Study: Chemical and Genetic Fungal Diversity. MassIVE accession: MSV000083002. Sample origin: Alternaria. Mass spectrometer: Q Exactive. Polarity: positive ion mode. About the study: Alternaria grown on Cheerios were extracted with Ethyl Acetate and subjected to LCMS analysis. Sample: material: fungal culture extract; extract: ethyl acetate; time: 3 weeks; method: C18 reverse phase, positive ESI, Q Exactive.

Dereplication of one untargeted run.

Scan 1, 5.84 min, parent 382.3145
(57.0700; 128) C4H9+,(59.0493; 999) C3H7O+,(81.0697; 72) C6H9+,(109.1008; 67) C8H13+,(115.1114; 205) C7H15O+,(117.0907; 82) C6H13O2+,(119.0854; 81) C9H11+,(173.1532; 235) C10H21O2+,(314.1736; 59),(365.2889; 74) C19H41O6+ loss of NH3
What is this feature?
Ion C19H44NO6+, likely [M+NH4]+ of C19H40O6; structure open. Likely class: Organooxygen compounds. Estimated probability 0.93.
Candidates for C19H40O6 [M+NH4]+, with the chance of each: 0.20 5,8,11,14-tetramethyl-4,7,10,13,16-pentaoxaicosan-2-ol, CCCCOCC(C)OCC(C)OCC(C)OCC(C)OCC(C)O; 0.10 CCCCOC(C)COC(C)COC(C)COC(C)COC(C)CO; 0.06 CC(C)COC(C)COC(C)COC(C)COC(C)COC(C)CO; 0.64 something else

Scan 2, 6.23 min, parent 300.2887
(69.0710; 54),(81.0710; 72),(83.0867; 53),(95.0867; 75),(244.2628; 57) C15H34NO+ loss of C3H4O,(252.2677; 145) C17H34N+ loss of CH4O2,(259.0593; 91),(264.2677; 106) C18H34N+ loss of 2 H2O,(282.2782; 999) C18H36NO+ loss of H2O,(283.2817; 106)
Identity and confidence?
Ion C18H38NO2+, likely [M+H]+ of C18H37NO2; structure open. Estimated probability 0.96.

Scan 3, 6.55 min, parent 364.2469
(81.0697; 117) C6H9+,(95.0853; 108) C7H11+,(192.1013; 112) C11H14NO2+ loss of C10H20O2,(198.1120; 167) C10H16NO3+ loss of C11H18O,(206.1169; 168) C12H16NO2+ loss of C9H18O2,(272.2001; 410) C18H26NO+ loss of C3H8O3,(300.1948; 192) C19H26NO2+ loss of C2H8O2,(318.2051; 707) C19H28NO3+ loss of C2H6O,(336.2156; 999) C19H30NO4+ loss of C2H4,(337.2186; 118)
What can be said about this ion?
Ion formula C21H34NO4+; adduct and structure open. Estimated probability 0.99.

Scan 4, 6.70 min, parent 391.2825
(67.0541; 184) C5H7+,(71.0854; 152) C5H11+,(81.0333; 737) C5H5O+,(81.0696; 301) C6H9+,(91.0540; 253) C7H7+,(95.0488; 271) C6H7O+,(95.0852; 288) C7H11+,(109.1008; 163) C8H13+,(135.1164; 138) C10H15+,(149.0228; 999) C8H5O3+
Annotation?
Ion formula C24H39O4+; adduct and structure open. Estimated probability 0.99.

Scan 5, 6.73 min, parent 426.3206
(67.0541; 339) C5H7+,(81.0696; 517) C6H9+,(91.0539; 999) C7H7+,(95.0488; 590) C6H7O+,(95.0852; 496) C7H11+,(109.1008; 315) C8H13+,(123.1164; 426) C9H15+,(155.0698; 389) C8H11O3+,(349.2510; 511),(367.2617; 582)
Identity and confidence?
Ion C24H44NO5+, likely [M+NH4]+ of C24H40O5; structure open. Estimated probability 0.98.

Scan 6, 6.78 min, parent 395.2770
(69.0698; 968) C5H9+,(81.0697; 750) C6H9+,(93.0696; 388) C7H9+,(95.0852; 572) C7H11+,(107.0853; 402) C8H11+,(117.0543; 999) C5H9O3+,(121.1008; 351),(149.1321; 351) C11H17+,(261.2207; 604) C18H29O+ loss of C5H10O4,(395.2764; 574) precursor
What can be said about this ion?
Ion formula C23H39O5+; adduct and structure open. Likely class: Glycerolipids. Estimated probability 0.98.

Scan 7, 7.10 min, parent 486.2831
(71.0854; 351) C5H11+,(85.1009; 216) C6H13+,(89.0594; 739),(121.0644; 394) C8H9O+,(133.0856; 342),(165.0904; 213) C10H13O2+,(288.1220; 481) C16H18NO4+ loss of C12H22O2,(380.2202; 200) C24H30NO3+ loss of C4H10O3,(468.2724; 999) C28H38NO5+ loss of H2O,(486.2829; 697) precursor
What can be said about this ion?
Ion formula C28H40NO6+; adduct and structure open. Estimated probability 0.97.

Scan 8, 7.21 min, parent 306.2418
(81.0696; 30),(93.0696; 41) C7H9+,(95.0852; 36),(146.0958; 23),(154.1585; 79) C10H20N+ loss of C9H12O2,(176.1427; 24),(244.2052; 43) C17H26N+ loss of C2H6O2,(246.2207; 999) C17H28N+ loss of C2H4O2,(247.2241; 99),(274.2156; 134) C18H28NO+ loss of CH4O
What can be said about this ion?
Ion formula C19H32NO2+; adduct and structure open. Estimated probability 1.00.

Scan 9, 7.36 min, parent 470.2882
(121.0281; 999) C7H5O2+,(136.0753; 59) C8H10NO+,(246.2210; 345) C17H28N+,(258.2210; 144) C18H28N+,(272.2365; 82) C19H30N+ loss of C9H10O5,(274.2159; 73) C18H28NO+ loss of C10H12O4,(276.2314; 390) C18H30NO+ loss of C10H10O4,(384.2522; 70) C24H34NO3+ loss of C4H6O2,(424.2833; 164) C27H38NO3+ loss of CH2O2,(470.2884; 278) precursor
What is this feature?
Tentative composition C28H40NO5+. Estimated probability 0.78.

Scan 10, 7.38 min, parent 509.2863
(69.0698; 42) C5H9+,(81.0697; 54) C6H9+,(95.0853; 58) C7H11+,(156.1379; 50),(449.2644; 999) C27H38NaO4+ loss of C2H4O2,(450.2674; 155),(467.3124; 166),(468.3174; 83),(490.2901; 41),(509.2930; 79)
Identity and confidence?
Ion C29H42NaO6+, likely [M+Na]+ of C29H42O6; structure open. Estimated probability 0.97.

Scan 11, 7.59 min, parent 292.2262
(81.0696; 62) C6H9+,(83.0852; 52) C6H11+,(95.0853; 59) C7H11+ loss of C11H19NO2,(112.0754; 196) C6H10NO+ loss of C12H20O,(138.0546; 999) C7H8NO2+ loss of C11H22,(229.0853; 142),(257.0801; 616),(274.2157; 64) C18H28NO+ loss of H2O,(275.0907; 200),(292.2263; 880) precursor
Best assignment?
Ion formula C18H30NO2+; adduct and structure open. Estimated probability 0.99.

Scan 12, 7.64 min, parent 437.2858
(57.0700; 33) C4H9+,(69.0698; 44) C5H9+,(71.0854; 35) C5H11+,(89.0595; 115),(95.0852; 35) C7H11+,(133.0856; 82),(239.1481; 66) C10H23O6+ loss of C13H19Na,(321.2388; 102) C18H34NaO3+ loss of C5H8O3,(377.2655; 66) C21H38NaO4+ loss of C2H4O2,(437.2857; 999) precursor
Identity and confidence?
Ion C23H42NaO6+, likely [M+Na]+ of C23H42O6; structure open. Estimated probability 0.98.

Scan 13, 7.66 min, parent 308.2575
(67.0541; 21),(81.0697; 35),(83.0853; 24),(95.0853; 36),(109.1009; 22),(136.0754; 34),(248.2366; 71) C17H30N+ loss of C2H4O2,(276.2313; 999) C18H30NO+ loss of CH4O,(277.2348; 111)
Annotation?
Ion formula C19H34NO2+; adduct and structure open. Estimated probability 0.99.

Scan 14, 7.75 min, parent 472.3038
(121.0281; 999) C7H5O2+,(136.0754; 121) C8H10NO+,(274.2519; 83) C19H32N+ loss of C9H10O5,(276.2314; 377) C18H30NO+ loss of C10H12O4,(277.2376; 109),(278.2469; 738) C18H32NO+ loss of C10H10O4,(279.2508; 82),(386.2677; 79) C24H36NO3+ loss of C4H6O2,(426.2983; 193) C27H40NO3+ loss of CH2O2,(472.3040; 319) precursor
Which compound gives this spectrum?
Ion formula C28H42NO5+; adduct and structure open. Estimated probability 0.98.

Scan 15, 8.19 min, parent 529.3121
(97.0644; 12),(151.0385; 31) C8H7O3+,(177.0543; 12),(217.0464; 107) C10H10NaO4+,(221.0777; 36) C10H14NaO4+,(249.0726; 565) C11H14NaO5+,(250.0760; 37),(303.2283; 23) C18H32NaO2+,(497.2856; 54) C28H42NaO6+ loss of CH4O,(529.3121; 999) precursor
Annotation?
Ion C29H46NaO7+, likely [M+Na]+ of C29H46O7; structure open. Estimated probability 0.97.

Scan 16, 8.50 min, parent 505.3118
(217.0464; 104) C10H10NaO4+,(221.0772; 34) C10H14NaO4+,(249.0725; 544) C11H14NaO5+,(250.0760; 37),(355.2238; 30) C21H32NaO3+ loss of C6H14O4,(463.2724; 181),(464.2789; 178),(465.2926; 62),(473.2853; 55) C26H42NaO6+ loss of CH4O,(505.3116; 999) precursor
Annotation?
Ion C27H46NaO7+, likely [M+Na]+ of C27H46O7; structure open. Estimated probability 0.99.

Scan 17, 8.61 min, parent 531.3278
(67.0542; 125) C5H7+,(81.0697; 161) C6H9+,(93.0696; 69) C7H9+,(95.0853; 93) C7H11+,(119.0852; 118) C9H11+,(217.0465; 123) C10H10NaO4+,(249.0727; 602) C11H14NaO5+,(491.3119; 57),(499.3012; 53) C28H44NaO6+ loss of CH4O,(531.3279; 999) precursor
Which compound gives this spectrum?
Ion C29H48NaO7+, likely [M+Na]+ of C29H48O7; structure open. Estimated probability 0.97.

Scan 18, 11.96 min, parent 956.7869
(67.0542; 675) C5H7+,(69.0697; 368) C5H9+,(81.0697; 981) C6H9+,(83.0853; 325) C6H11+,(93.0696; 408) C7H9+,(95.0853; 999) C7H11+,(107.0852; 380) C8H11+,(109.1009; 536) C8H13+,(121.1007; 475),(875.7106; 428)
What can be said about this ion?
Ion formula C57H107NNaO8+; adduct and structure open. Another ion of the same compound would help confirm this. Estimated probability 0.94.
